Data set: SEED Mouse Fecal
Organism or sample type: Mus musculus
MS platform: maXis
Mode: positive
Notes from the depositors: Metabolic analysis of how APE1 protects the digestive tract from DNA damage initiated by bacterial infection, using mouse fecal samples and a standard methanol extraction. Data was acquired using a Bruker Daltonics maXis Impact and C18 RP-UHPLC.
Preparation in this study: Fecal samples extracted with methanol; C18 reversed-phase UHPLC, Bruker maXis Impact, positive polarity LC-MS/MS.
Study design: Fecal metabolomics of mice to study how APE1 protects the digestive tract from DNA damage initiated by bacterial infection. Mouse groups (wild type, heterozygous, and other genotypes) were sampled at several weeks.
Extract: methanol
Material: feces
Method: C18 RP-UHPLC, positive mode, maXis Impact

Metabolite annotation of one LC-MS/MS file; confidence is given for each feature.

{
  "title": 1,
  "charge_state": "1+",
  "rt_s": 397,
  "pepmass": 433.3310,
  "msms": {"397.311": [100, "C27H41O2+"], "147.116": [39, "C11H15+"], "159.117": [34, "C12H15+"], "133.102": [34, "C10H13+"], "145.101": [32, "C11H13+"], "161.132": [31, "C12H17+"], "379.299": [31, "C27H39O+"], "398.313": 27, "149.134": 23, "109.100": [22, "C8H13+"], "95.086": [21, "C7H11+"], "201.162": 21, "173.132": [21, "C13H17+"], "121.100": [20, "C9H13+"]}
}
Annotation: The ion is C27H45O4+. (p = 1.00)

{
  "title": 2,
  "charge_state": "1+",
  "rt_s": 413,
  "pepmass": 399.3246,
  "msms": {"399.323": [100, "precursor"], "161.133": [93, "C12H17+"], "215.179": [69, "C16H23+"], "107.086": [68, "C8H11+"], "147.117": [62, "C11H15+"], "175.148": [58, "C13H19+"], "95.086": [56, "C7H11+"], "159.116": [54, "C12H15+"], "109.101": [53, "C8H13+"], "135.117": [50, "C10H15+"], "121.101": [43, "C9H13+"], "201.165": [41, "C15H21+"], "163.148": [40, "C12H19+"], "149.133": [39, "C11H17+"]}
}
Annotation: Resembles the [M+H-H2O]+ spectrum of 26-Hydroxycholesterol (CC(CO)CCCC(C)C1CCC2C3CC=C4CC(O)CCC4(C)C3CCC12C, m/z 385.3465); the precursor differs by +O -H2. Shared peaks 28, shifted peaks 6. That gives C27H43O2+. Suggests CH2 oxidized to a carbonyl. The formula is firmer than the structure.

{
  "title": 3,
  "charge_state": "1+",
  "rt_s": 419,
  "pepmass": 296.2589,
  "msms": {"278.248": [100, "C18H32NO+"], "110.060": [32, "C6H8NO+"], "250.254": [26, "C17H32N+"], "279.250": 23, "109.101": [21, "C8H13+"], "147.117": [20, "C11H15+"], "123.081": [18, "C8H11O+"], "107.086": [17, "C8H11+"], "121.101": [17, "C9H13+"], "163.113": 16, "93.071": [14, "C7H9+"], "95.084": 14, "119.086": [14, "C9H11+"], "145.098": 14}
}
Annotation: The ion is C18H34NO2+. (p = 1.00)

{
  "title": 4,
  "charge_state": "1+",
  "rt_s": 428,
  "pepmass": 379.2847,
  "msms": {"123.044": [100, "C7H7O2+"], "361.272": [20, "C23H37O3+"], "137.059": [13, "C8H9O2+"], "149.059": 13, "109.101": [10, "C8H13+"], "209.076": 9, "121.063": 9, "123.082": 9, "237.107": 9, "133.101": [8, "C10H13+"], "111.045": [8, "C6H7O2+"], "333.279": [7, "C22H37O2+"], "95.086": [7, "C7H11+"], "323.144": 6}
}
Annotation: The ion is C23H39O4+. (p = 0.98)
